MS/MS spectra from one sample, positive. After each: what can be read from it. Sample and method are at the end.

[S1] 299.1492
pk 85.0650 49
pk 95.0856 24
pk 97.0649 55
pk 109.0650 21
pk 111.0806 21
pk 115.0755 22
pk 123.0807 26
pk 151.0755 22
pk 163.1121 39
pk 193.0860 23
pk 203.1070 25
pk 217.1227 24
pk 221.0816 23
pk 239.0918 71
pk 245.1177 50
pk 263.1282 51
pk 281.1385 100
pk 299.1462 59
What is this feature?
No annotation. It comes off at 4.3 min.

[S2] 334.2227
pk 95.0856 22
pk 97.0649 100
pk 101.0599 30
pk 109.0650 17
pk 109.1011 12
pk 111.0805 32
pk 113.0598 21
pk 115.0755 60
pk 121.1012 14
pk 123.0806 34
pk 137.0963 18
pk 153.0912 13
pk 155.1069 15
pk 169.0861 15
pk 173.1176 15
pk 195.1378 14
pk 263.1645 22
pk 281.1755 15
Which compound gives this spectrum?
Ion C16H32NO6+, likely [M+NH4]+ of C16H28O6; structure open. (p = 0.96). It comes off at 4.6 min.
Assigned peaks: 95.0856 C7H11+; 97.0649 C6H9O+; 101.0599 C5H9O2+; 109.0650 C7H9O+; 109.1011 C8H13+; 111.0805 C7H11O+; 113.0598 C6H9O2+; 115.0755 C6H11O2+; 153.0912 C9H13O2+; 155.1069 C9H15O2+; 169.0861 C9H13O3+; 173.1176 C9H17O3+; 263.1645 C16H23O3+; 281.1755 C16H25O4+

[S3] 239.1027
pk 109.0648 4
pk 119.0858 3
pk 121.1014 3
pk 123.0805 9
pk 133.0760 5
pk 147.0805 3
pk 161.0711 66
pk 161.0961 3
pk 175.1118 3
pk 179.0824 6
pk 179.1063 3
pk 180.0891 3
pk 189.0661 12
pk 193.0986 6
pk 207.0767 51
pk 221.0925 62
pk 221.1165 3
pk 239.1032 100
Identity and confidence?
Ion C11H15N2O4+, likely [M+H]+ of C11H14N2O4; structure open. (p = 0.99). It comes off at 4.1 min.
Candidates for C11H14N2O4 [M+H]+, with the chance of each: 3-[5-(3-methoxy-3-oxopropyl)pyrazin-2-yl]propanoic acid, COC(=O)CCc1cnc(CCC(=O)O)cn1 18%; none of these 82%
Assigned peaks: 109.0648 C7H9O+; 133.0760 C8H9N2+; 147.0805 C10H11O+; 161.0711 C9H9N2O+; 179.0824 C9H11N2O2+; 189.0661 C10H9N2O2+; 207.0767 C10H11N2O3+; 221.0925 C11H13N2O3+; 239.1032 C11H15N2O4+ (precursor)

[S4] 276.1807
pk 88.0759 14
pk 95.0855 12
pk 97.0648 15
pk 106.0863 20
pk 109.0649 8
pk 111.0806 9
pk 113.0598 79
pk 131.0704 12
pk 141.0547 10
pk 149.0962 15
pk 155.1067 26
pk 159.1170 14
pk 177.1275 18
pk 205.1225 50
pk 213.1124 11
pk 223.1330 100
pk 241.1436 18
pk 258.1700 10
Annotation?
Ion formula C13H26NO5+; adduct and structure open. (p = 0.94). It comes off at 4.1 min.
Assigned peaks: 95.0855 C7H11+; 97.0648 C6H9O+; 109.0649 C7H9O+; 111.0806 C7H11O+; 113.0598 C6H9O2+; 131.0704 C6H11O3+; 141.0547 C7H9O3+; 149.0962 C10H13O+; 155.1067 C9H15O2+; 177.1275 C12H17O+; 205.1225 C13H17O2+; 213.1124 C11H17O4+; 223.1330 C13H19O3+; 241.1436 C13H21O4+; 258.1700 C13H24NO4+

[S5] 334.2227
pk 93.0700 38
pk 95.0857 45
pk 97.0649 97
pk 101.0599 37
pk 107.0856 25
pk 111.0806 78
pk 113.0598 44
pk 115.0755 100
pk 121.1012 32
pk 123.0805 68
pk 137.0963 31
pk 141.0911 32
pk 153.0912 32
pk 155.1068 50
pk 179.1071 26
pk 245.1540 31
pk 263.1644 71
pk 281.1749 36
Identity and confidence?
Ion formula C16H32NO6+; adduct and structure open. (p = 0.99). It comes off at 4.3 min.
Assigned peaks: 93.0700 C7H9+; 95.0857 C7H11+; 97.0649 C6H9O+; 101.0599 C5H9O2+; 107.0856 C8H11+; 111.0806 C7H11O+; 113.0598 C6H9O2+; 115.0755 C6H11O2+; 141.0911 C8H13O2+; 153.0912 C9H13O2+; 155.1068 C9H15O2+; 179.1071 C11H15O2+; 245.1540 C16H21O2+; 263.1644 C16H23O3+; 281.1749 C16H25O4+

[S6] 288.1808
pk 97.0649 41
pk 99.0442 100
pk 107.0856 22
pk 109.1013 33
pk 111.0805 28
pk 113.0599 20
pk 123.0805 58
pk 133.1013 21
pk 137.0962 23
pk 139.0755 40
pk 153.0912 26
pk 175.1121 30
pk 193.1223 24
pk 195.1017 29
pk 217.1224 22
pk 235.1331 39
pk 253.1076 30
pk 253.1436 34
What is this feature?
Ion C14H26NO5+, likely [M+NH4]+ of C14H22O5; structure open. (p = 0.98). It comes off at 4.2 min.
Assigned peaks: 97.0649 C6H9O+; 99.0442 C5H7O2+; 107.0856 C8H11+; 109.1013 C8H13+; 111.0805 C7H11O+; 113.0599 C6H9O2+; 139.0755 C8H11O2+; 153.0912 C9H13O2+; 175.1121 C12H15O+; 193.1223 C12H17O2+; 195.1017 C11H15O3+; 217.1224 C14H17O2+; 235.1331 C14H19O3+; 253.1436 C14H21O4+

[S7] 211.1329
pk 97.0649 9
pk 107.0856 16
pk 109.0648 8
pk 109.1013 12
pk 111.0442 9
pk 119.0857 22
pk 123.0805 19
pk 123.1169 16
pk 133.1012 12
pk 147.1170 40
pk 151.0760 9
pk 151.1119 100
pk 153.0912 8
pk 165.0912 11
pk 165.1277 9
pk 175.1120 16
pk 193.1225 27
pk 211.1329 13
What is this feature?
Ion formula C12H19O3+; adduct and structure open. (p = 1.00). It comes off at 4.6 min.
Assigned peaks: 97.0649 C6H9O+; 107.0856 C8H11+; 109.0648 C7H9O+; 109.1013 C8H13+; 111.0442 C6H7O2+; 119.0857 C9H11+; 123.1169 C9H15+; 147.1170 C11H15+; 151.0760 C9H11O2+; 151.1119 C10H15O+; 153.0912 C9H13O2+; 165.0912 C10H13O2+; 165.1277 C11H17O+; 175.1120 C12H15O+; 193.1225 C12H17O2+; 211.1329 C12H19O3+ (precursor)

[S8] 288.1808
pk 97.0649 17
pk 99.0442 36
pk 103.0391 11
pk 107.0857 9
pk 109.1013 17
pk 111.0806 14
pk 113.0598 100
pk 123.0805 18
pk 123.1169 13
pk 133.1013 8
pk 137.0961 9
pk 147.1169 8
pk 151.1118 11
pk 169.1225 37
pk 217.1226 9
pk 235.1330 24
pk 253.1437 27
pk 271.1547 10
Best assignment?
Ion formula C14H26NO5+; adduct and structure open. (p = 1.00). It comes off at 4.4 min.
Assigned peaks: 97.0649 C6H9O+; 99.0442 C5H7O2+; 103.0391 C4H7O3+; 107.0857 C8H11+; 109.1013 C8H13+; 111.0806 C7H11O+; 113.0598 C6H9O2+; 123.1169 C9H15+; 147.1169 C11H15+; 151.1118 C10H15O+; 169.1225 C10H17O2+; 217.1226 C14H17O2+; 235.1330 C14H19O3+; 253.1437 C14H21O4+; 271.1547 C14H23O5+

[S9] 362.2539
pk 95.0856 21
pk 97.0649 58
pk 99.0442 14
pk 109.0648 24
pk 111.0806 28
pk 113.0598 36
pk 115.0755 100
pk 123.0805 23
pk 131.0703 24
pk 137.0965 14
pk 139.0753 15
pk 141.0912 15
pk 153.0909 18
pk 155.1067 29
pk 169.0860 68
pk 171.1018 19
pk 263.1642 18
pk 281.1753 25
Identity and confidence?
Ion C18H36NO6+, likely [M+NH4]+ of C18H32O6; structure open. (p = 0.97). It comes off at 4.5 min.
Assigned peaks: 95.0856 C7H11+; 97.0649 C6H9O+; 99.0442 C5H7O2+; 109.0648 C7H9O+; 111.0806 C7H11O+; 113.0598 C6H9O2+; 115.0755 C6H11O2+; 131.0703 C6H11O3+; 139.0753 C8H11O2+; 141.0912 C8H13O2+; 153.0909 C9H13O2+; 155.1067 C9H15O2+; 169.0860 C9H13O3+; 171.1018 C9H15O3+; 263.1642 C16H23O3+; 281.1753 C16H25O4+

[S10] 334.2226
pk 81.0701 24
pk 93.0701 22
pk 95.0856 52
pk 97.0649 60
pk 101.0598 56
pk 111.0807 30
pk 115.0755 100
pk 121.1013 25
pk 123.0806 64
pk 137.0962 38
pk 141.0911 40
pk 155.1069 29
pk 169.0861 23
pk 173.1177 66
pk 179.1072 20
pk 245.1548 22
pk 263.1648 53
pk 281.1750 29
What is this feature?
Ion C16H32NO6+, likely [M+NH4]+ of C16H28O6; structure open. (p = 0.95). It comes off at 4.2 min.
Assigned peaks: 81.0701 C6H9+; 93.0701 C7H9+; 95.0856 C7H11+; 97.0649 C6H9O+; 101.0598 C5H9O2+; 111.0807 C7H11O+; 115.0755 C6H11O2+; 141.0911 C8H13O2+; 155.1069 C9H15O2+; 169.0861 C9H13O3+; 173.1177 C9H17O3+; 179.1072 C11H15O2+; 245.1548 C16H21O2+; 263.1648 C16H23O3+; 281.1750 C16H25O4+

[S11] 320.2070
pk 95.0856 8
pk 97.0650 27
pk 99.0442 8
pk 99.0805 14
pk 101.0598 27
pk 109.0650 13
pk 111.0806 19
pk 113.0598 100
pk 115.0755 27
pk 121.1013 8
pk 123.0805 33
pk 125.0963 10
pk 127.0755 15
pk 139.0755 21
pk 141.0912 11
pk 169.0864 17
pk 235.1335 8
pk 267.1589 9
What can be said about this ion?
Ion formula C15H30NO6+; adduct and structure open. (p = 0.99). It comes off at 4.4 min.
Assigned peaks: 95.0856 C7H11+; 97.0650 C6H9O+; 99.0442 C5H7O2+; 99.0805 C6H11O+; 101.0598 C5H9O2+; 109.0650 C7H9O+; 111.0806 C7H11O+; 113.0598 C6H9O2+; 115.0755 C6H11O2+; 125.0963 C8H13O+; 127.0755 C7H11O2+; 139.0755 C8H11O2+; 141.0912 C8H13O2+; 169.0864 C9H13O3+; 235.1335 C14H19O3+; 267.1589 C15H23O4+

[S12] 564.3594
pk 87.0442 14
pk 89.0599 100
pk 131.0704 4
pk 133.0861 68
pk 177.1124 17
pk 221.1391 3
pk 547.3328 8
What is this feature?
Neutral formula C24H50O13 ([M+NH4]+); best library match dodecaethylene glycol, SMILES C(COCCOCCOCCOCCOCCOCCOCCOCCOCCO)OCCOCCO. Regioisomers cannot be ruled out by MS2. It comes off at 4.3 min.
Assigned peaks: 87.0442 C4H7O2+; 89.0599 C4H9O2+ (piece *CCOCCO); 131.0704 C6H11O3+; 177.1124 C8H17O4+ (piece *CCOCCOCCOCCO); 221.1391 C10H21O5+ (piece *CCOCCOCCOCCOCCO); 547.3328 C24H51O13+

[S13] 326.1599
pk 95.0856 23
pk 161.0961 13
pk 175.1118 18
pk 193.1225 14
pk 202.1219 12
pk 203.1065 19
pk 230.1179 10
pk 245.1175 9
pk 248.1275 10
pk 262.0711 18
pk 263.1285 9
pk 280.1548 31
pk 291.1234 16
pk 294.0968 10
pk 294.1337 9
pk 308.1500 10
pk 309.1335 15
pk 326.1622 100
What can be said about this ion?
No confident match or formula. It comes off at 4.3 min.

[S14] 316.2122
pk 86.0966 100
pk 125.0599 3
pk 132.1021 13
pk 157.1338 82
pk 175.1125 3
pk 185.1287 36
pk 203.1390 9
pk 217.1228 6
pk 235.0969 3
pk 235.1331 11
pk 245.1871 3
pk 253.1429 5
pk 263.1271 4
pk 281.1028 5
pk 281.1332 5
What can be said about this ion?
Ion formula C16H30NO5+; adduct and structure open. This ion alone may not settle the call. (p = 0.94). It comes off at 4.0 min.
Assigned peaks: 86.0966 C5H12N+; 132.1021 C6H14NO2+; 217.1228 C14H17O2+; 235.1331 C14H19O3+; 253.1429 C14H21O4+

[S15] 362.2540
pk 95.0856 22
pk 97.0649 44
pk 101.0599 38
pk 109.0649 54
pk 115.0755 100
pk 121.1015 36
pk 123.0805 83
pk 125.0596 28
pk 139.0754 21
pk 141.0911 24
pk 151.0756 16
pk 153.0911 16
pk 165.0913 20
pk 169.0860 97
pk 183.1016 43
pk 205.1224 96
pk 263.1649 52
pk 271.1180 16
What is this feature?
Ion C18H36NO6+, likely [M+NH4]+ of C18H32O6; structure open. (p = 0.93). It comes off at 4.0 min.
Assigned peaks: 95.0856 C7H11+; 97.0649 C6H9O+; 101.0599 C5H9O2+; 109.0649 C7H9O+; 115.0755 C6H11O2+; 125.0596 C7H9O2+; 139.0754 C8H11O2+; 141.0911 C8H13O2+; 151.0756 C9H11O2+; 153.0911 C9H13O2+; 165.0913 C10H13O2+; 169.0860 C9H13O3+; 183.1016 C10H15O3+; 263.1649 C16H23O3+

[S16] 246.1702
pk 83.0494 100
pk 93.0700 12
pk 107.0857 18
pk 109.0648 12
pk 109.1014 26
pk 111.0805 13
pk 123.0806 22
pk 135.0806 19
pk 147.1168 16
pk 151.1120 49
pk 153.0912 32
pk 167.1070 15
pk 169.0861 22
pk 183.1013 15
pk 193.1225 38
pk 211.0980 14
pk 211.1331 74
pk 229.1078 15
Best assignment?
Ion formula C12H24NO4+; adduct and structure open. (p = 1.00). It comes off at 4.3 min.
Assigned peaks: 83.0494 C5H7O+; 93.0700 C7H9+; 107.0857 C8H11+; 109.0648 C7H9O+; 109.1014 C8H13+; 111.0805 C7H11O+; 135.0806 C9H11O+; 147.1168 C11H15+; 151.1120 C10H15O+; 153.0912 C9H13O2+; 167.1070 C10H15O2+; 169.0861 C9H13O3+; 183.1013 C10H15O3+; 193.1225 C12H17O2+; 211.1331 C12H19O3+

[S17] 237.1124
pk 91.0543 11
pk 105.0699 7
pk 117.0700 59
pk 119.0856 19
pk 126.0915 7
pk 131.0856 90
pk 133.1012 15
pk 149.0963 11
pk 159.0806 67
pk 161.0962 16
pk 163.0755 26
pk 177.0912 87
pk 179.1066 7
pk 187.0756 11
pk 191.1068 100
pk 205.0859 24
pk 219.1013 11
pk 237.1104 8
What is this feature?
Ion formula C13H17O4+; adduct and structure open. (p = 1.00). It comes off at 4.4 min.
Assigned peaks: 91.0543 C7H7+; 105.0699 C8H9+; 117.0700 C9H9+; 119.0856 C9H11+; 131.0856 C10H11+; 149.0963 C10H13O+; 159.0806 C11H11O+; 161.0962 C11H13O+; 163.0755 C10H11O2+; 177.0912 C11H13O2+; 179.1066 C11H15O2+; 187.0756 C12H11O2+; 191.1068 C12H15O2+; 205.0859 C12H13O3+; 219.1013 C13H15O3+; 237.1104 C13H17O4+ (precursor)

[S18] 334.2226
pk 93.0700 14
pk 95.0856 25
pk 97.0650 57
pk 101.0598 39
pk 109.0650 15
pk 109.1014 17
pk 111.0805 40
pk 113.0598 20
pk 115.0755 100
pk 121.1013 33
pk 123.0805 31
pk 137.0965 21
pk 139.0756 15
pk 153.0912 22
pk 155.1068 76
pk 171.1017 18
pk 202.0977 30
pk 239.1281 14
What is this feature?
Ion C16H32NO6+, likely [M+NH4]+ of C16H28O6; structure open. (p = 0.93). It comes off at 4.2 min.
Assigned peaks: 93.0700 C7H9+; 95.0856 C7H11+; 97.0650 C6H9O+; 101.0598 C5H9O2+; 109.0650 C7H9O+; 109.1014 C8H13+; 111.0805 C7H11O+; 113.0598 C6H9O2+; 115.0755 C6H11O2+; 139.0756 C8H11O2+; 153.0912 C9H13O2+; 155.1068 C9H15O2+; 171.1017 C9H15O3+; 239.1281 C13H19O4+

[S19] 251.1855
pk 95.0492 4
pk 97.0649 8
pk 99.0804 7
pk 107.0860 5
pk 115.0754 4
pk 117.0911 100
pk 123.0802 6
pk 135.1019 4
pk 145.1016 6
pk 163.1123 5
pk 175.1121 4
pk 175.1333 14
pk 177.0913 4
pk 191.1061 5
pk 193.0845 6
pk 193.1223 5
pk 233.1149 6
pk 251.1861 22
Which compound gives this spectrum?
Ion C12H27O5+, likely [M+H]+ of C12H26O5; structure open. Class: Organooxygen compounds. (p = 0.98). It comes off at 4.5 min.
Candidates for C12H26O5 [M+H]+, with the chance of each: Tetrapropylene glycol, CC(O)COC(C)COC(C)COC(C)CO 16%; 3-[3-[3-(3-hydroxypropoxy)propoxy]propoxy]propan-1-ol, OCCCOCCCOCCCOCCCO 7%; CC(O)COC(C)COCC(C)OCC(C)O 6%; CC(O)COCC(C)OC(C)COCC(C)O 4%; none of these 67%
Assigned peaks: 95.0492 C6H7O+; 97.0649 C6H9O+; 99.0804 C6H11O+; 107.0860 C8H11+; 115.0754 C6H11O2+; 117.0911 C6H13O2+; 135.1019 C6H15O3+; 163.1123 C11H15O+; 175.1333 C9H19O3+; 251.1861 C12H27O5+ (precursor)

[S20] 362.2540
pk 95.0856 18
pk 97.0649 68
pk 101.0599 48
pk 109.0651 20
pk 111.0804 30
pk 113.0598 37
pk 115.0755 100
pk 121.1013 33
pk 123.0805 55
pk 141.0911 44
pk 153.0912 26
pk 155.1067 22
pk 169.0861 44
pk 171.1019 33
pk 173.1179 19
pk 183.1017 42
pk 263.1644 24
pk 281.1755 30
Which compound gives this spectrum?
Ion C18H36NO6+, likely [M+NH4]+ of C18H32O6; structure open. (p = 0.97). It comes off at 4.6 min.
Assigned peaks: 95.0856 C7H11+; 97.0649 C6H9O+; 101.0599 C5H9O2+; 109.0651 C7H9O+; 111.0804 C7H11O+; 113.0598 C6H9O2+; 115.0755 C6H11O2+; 141.0911 C8H13O2+; 153.0912 C9H13O2+; 155.1067 C9H15O2+; 169.0861 C9H13O3+; 171.1019 C9H15O3+; 173.1179 C9H17O3+; 183.1017 C10H15O3+; 263.1644 C16H23O3+; 281.1755 C16H25O4+

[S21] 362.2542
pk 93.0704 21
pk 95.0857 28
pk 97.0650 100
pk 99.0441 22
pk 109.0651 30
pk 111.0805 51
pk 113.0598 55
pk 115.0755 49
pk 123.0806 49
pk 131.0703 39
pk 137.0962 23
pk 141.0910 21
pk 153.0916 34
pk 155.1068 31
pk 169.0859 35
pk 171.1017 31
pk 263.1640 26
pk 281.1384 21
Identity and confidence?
Ion C18H36NO6+, likely [M+NH4]+ of C18H32O6; structure open. (p = 0.97). It comes off at 4.3 min.
Assigned peaks: 93.0704 C7H9+; 95.0857 C7H11+; 97.0650 C6H9O+; 99.0441 C5H7O2+; 109.0651 C7H9O+; 111.0805 C7H11O+; 113.0598 C6H9O2+; 115.0755 C6H11O2+; 131.0703 C6H11O3+; 141.0910 C8H13O2+; 153.0916 C9H13O2+; 155.1068 C9H15O2+; 169.0859 C9H13O3+; 171.1017 C9H15O3+; 263.1640 C16H23O3+

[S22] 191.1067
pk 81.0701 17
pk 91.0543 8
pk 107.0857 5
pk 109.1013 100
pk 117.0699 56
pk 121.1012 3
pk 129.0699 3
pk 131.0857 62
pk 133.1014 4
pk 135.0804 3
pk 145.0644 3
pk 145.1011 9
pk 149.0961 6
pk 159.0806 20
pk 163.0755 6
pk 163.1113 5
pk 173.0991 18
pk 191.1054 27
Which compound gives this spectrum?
Ion formula C12H15O2+; adduct and structure open. (p = 1.00) Co-elutes with S17, which gives this ion as a fragment: possibly formed in the source. It comes off at 4.4 min.
Assigned peaks: 81.0701 C6H9+; 91.0543 C7H7+; 107.0857 C8H11+; 109.1013 C8H13+; 117.0699 C9H9+; 131.0857 C10H11+; 145.1011 C11H13+; 149.0961 C10H13O+; 159.0806 C11H11O+; 163.0755 C10H11O2+; 163.1113 C11H15O+; 191.1054 C12H15O2+ (precursor)

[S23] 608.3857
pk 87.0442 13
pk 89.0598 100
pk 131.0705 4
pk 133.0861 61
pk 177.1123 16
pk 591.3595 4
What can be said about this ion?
[M+NH4]+ of C26H54O14. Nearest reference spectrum HO-PEG13-OH, OCCOCCOCCOCCOCCOCCOCCOCCOCCOCCOCCOCCOCCO; the fit is partial, so an isomer is as likely. It comes off at 4.4 min.
Assigned peaks: 87.0442 C4H7O2+; 89.0598 C4H9O2+; 177.1123 C8H17O4+

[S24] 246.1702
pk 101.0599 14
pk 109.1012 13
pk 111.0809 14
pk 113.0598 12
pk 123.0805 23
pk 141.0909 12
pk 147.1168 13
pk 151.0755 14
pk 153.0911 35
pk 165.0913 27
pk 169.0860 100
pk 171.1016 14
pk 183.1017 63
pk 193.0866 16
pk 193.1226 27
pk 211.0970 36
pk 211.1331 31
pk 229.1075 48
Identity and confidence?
Ion C12H24NO4+, likely [M+NH4]+ of C12H20O4; structure open. (p = 0.96). It comes off at 4.2 min.
Assigned peaks: 101.0599 C5H9O2+; 109.1012 C8H13+; 111.0809 C7H11O+; 113.0598 C6H9O2+; 141.0909 C8H13O2+; 147.1168 C11H15+; 151.0755 C9H11O2+; 153.0911 C9H13O2+; 165.0913 C10H13O2+; 169.0860 C9H13O3+; 171.1016 C9H15O3+; 183.1017 C10H15O3+; 193.1226 C12H17O2+; 211.1331 C12H19O3+

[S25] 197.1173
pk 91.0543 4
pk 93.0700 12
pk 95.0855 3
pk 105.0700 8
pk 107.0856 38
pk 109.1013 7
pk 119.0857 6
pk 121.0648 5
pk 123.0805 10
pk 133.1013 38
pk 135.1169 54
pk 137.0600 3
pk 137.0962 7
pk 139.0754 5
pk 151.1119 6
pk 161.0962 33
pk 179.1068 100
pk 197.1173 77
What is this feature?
Loliolide, C11H16O3, [M+H]+, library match (level 2). SMILES CC1(C)CC(O)CC2(C)OC(=O)C=C12. Belongs to Benzofurans. It comes off at 4.5 min.
Assigned peaks: 91.0543 C7H7+; 93.0700 C7H9+; 95.0855 C7H11+; 105.0700 C8H9+; 107.0856 C8H11+; 109.1013 C8H13+; 119.0857 C9H11+; 121.0648 C8H9O+; 135.1169 C10H15+; 137.0600 C8H9O2+; 151.1119 C10H15O+; 161.0962 C11H13O+; 179.1068 C11H15O2+; 197.1173 C11H17O3+ (precursor)

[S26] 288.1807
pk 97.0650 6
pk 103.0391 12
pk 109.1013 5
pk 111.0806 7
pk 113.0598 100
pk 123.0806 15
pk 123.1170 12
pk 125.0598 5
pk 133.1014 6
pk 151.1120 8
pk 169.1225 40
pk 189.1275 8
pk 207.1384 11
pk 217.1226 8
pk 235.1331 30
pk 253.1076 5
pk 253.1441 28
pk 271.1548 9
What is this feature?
Ion formula C14H26NO5+; adduct and structure open. (p = 1.00). It comes off at 4.5 min.
Assigned peaks: 97.0650 C6H9O+; 103.0391 C4H7O3+; 109.1013 C8H13+; 111.0806 C7H11O+; 113.0598 C6H9O2+; 123.1170 C9H15+; 125.0598 C7H9O2+; 151.1120 C10H15O+; 169.1225 C10H17O2+; 189.1275 C13H17O+; 207.1384 C13H19O2+; 217.1226 C14H17O2+; 235.1331 C14H19O3+; 253.1441 C14H21O4+; 271.1548 C14H23O5+

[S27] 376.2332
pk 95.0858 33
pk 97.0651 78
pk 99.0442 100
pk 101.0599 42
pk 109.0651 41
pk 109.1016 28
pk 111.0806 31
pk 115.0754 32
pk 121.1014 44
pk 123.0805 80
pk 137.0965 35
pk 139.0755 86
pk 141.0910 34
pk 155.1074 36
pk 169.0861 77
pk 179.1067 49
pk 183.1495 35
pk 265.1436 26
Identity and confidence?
Ion C18H34NO7+, likely [M+NH4]+ of C18H30O7; structure open. (p = 0.94). It comes off at 4.4 min.
Assigned peaks: 95.0858 C7H11+; 97.0651 C6H9O+; 99.0442 C5H7O2+; 101.0599 C5H9O2+; 109.0651 C7H9O+; 109.1016 C8H13+; 111.0806 C7H11O+; 115.0754 C6H11O2+; 139.0755 C8H11O2+; 141.0910 C8H13O2+; 155.1074 C9H15O2+; 169.0861 C9H13O3+; 179.1067 C11H15O2+; 265.1436 C15H21O4+

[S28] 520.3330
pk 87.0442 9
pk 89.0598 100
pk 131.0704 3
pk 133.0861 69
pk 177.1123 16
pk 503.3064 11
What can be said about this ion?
[M+NH4]+ of undecaethylene glycol (C22H46O12); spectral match. OCCOCCOCCOCCOCCOCCOCCOCCOCCOCCOCCO. It comes off at 4.0 min.
Assigned peaks: 87.0442 C4H7O2+; 89.0598 C4H9O2+ (piece *CCOCCO); 131.0704 C6H11O3+; 177.1123 C8H17O4+ (piece *CCOCCOCCOCCO); 503.3064 C22H47O12+

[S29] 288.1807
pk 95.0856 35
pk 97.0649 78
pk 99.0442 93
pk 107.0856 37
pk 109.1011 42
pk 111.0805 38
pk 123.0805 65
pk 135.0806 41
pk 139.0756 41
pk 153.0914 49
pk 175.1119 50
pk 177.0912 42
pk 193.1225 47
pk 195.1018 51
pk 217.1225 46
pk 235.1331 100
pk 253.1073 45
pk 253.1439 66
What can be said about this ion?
Ion formula C14H26NO5+; adduct and structure open. (p = 1.00). It comes off at 4.0 min.
Assigned peaks: 95.0856 C7H11+; 97.0649 C6H9O+; 99.0442 C5H7O2+; 107.0856 C8H11+; 109.1011 C8H13+; 111.0805 C7H11O+; 135.0806 C9H11O+; 139.0756 C8H11O2+; 153.0914 C9H13O2+; 175.1119 C12H15O+; 177.0912 C11H13O2+; 193.1225 C12H17O2+; 195.1018 C11H15O3+; 217.1225 C14H17O2+; 235.1331 C14H19O3+; 253.1439 C14H21O4+

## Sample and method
Species: Pseudo-nitzschia cuspidata
Instrument: Q Exactive
Method: Q Exactive
Treatment: jasmonic acid
Title: 220420 PcuspJA EnvMetabOrbi
Tags: Ocean
Accession: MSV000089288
